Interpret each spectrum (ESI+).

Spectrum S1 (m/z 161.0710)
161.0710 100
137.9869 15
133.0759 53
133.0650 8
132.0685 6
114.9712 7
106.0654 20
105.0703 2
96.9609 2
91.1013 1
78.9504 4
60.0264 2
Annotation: C9H9N2O+; most likely C9H8N2O as [M+H]+. No structure assigned. RT 161 s.
Chance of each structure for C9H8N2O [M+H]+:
  N-(1H-indol-3-yl)formamide, O=CNc1c[nH]c2ccccc12 19%
  4-(1,3-oxazol-5-yl)aniline, Nc1ccc(-c2cnco2)cc1 4%
  other 77%
Peaks:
  106.0654 C7H8N+ (C2HNO lost)
  132.0685 C8H8N2+•
  133.0759 C8H9N2+ (CO lost)
  161.0710 precursor

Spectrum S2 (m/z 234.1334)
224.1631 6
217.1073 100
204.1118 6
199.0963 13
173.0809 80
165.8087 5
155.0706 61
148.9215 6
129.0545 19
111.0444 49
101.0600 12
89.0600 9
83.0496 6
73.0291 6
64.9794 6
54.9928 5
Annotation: Ion formula C10H20NO5+; adduct and structure open. RT 150 s.
Peaks:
  73.0291 C3H5O2+
  83.0496 C5H7O+
  89.0600 C4H9O2+
  101.0600 C5H9O2+
  111.0444 C6H7O2+
  129.0545 C6H9O3+
  155.0706 C8H11O3+ (C2H9NO2 lost)
  173.0809 C8H13O4+ (C2H7NO lost)
  199.0963 C10H15O4+ (H2O + NH3 lost)
  217.1073 C10H17O5+ (NH3 lost)

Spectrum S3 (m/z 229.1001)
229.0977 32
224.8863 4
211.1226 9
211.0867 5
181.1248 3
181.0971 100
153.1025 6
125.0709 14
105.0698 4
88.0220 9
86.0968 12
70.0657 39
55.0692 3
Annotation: C10H17N2O2S+; most likely C10H16N2O2S as [M+H]+. No structure assigned. RT 160 s.
Chance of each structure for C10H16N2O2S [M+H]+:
  cyclo(methionylpropyl), CSCCC1NC(=O)C2CCCN2C1=O 45%
  other 55%
Peaks:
  70.0657 C4H8N+
  86.0968 C5H12N+
  88.0220 C3H6NS+
  125.0709 C6H9N2O+
  153.1025 C8H13N2O+ (C2H4OS lost)
  181.0971 C9H13N2O2+ (CH4S lost)

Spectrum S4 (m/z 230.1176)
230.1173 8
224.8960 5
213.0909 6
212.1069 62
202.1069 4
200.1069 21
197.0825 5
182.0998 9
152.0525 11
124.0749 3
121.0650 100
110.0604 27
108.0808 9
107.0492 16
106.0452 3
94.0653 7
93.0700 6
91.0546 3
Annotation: Ion formula C14H16NO2+; adduct and structure open. RT 152 s.
Peaks:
  93.0700 C7H9+
  94.0653 C6H8N+
  107.0492 C7H7O+
  108.0808 C7H10N+
  110.0604 C6H8NO+
  121.0650 C8H9O+
  200.1069 C13H14NO+ (CH2O lost)
  212.1069 C14H14NO+ (H2O lost)
  213.0909 C14H13O2+ (NH3 lost)
  230.1173 precursor

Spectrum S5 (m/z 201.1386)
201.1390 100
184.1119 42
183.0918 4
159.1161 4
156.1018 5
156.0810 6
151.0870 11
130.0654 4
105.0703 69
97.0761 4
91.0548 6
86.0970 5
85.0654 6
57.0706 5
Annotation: Ion formula C13H17N2+; adduct and structure open. RT 152 s.
Peaks:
  57.0706 C4H9+
  86.0970 C5H12N+
  91.0548 C7H7+
  97.0761 C5H9N2+
  105.0703 C8H9+ (C5H8N2 lost)
  130.0654 C9H8N+ (C4H9N lost)
  156.0810 C11H10N+ (C2H7N lost)
  159.1161 C12H15+ (CH2N2 lost)
  184.1119 C13H14N+ (NH3 lost)
  201.1390 precursor

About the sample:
Source: Escherichia coli
Instrument: Q Exactive HF
Preparation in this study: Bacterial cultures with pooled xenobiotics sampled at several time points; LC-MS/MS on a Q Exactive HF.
Method: Q Exactive HF
Time: time point 7
Data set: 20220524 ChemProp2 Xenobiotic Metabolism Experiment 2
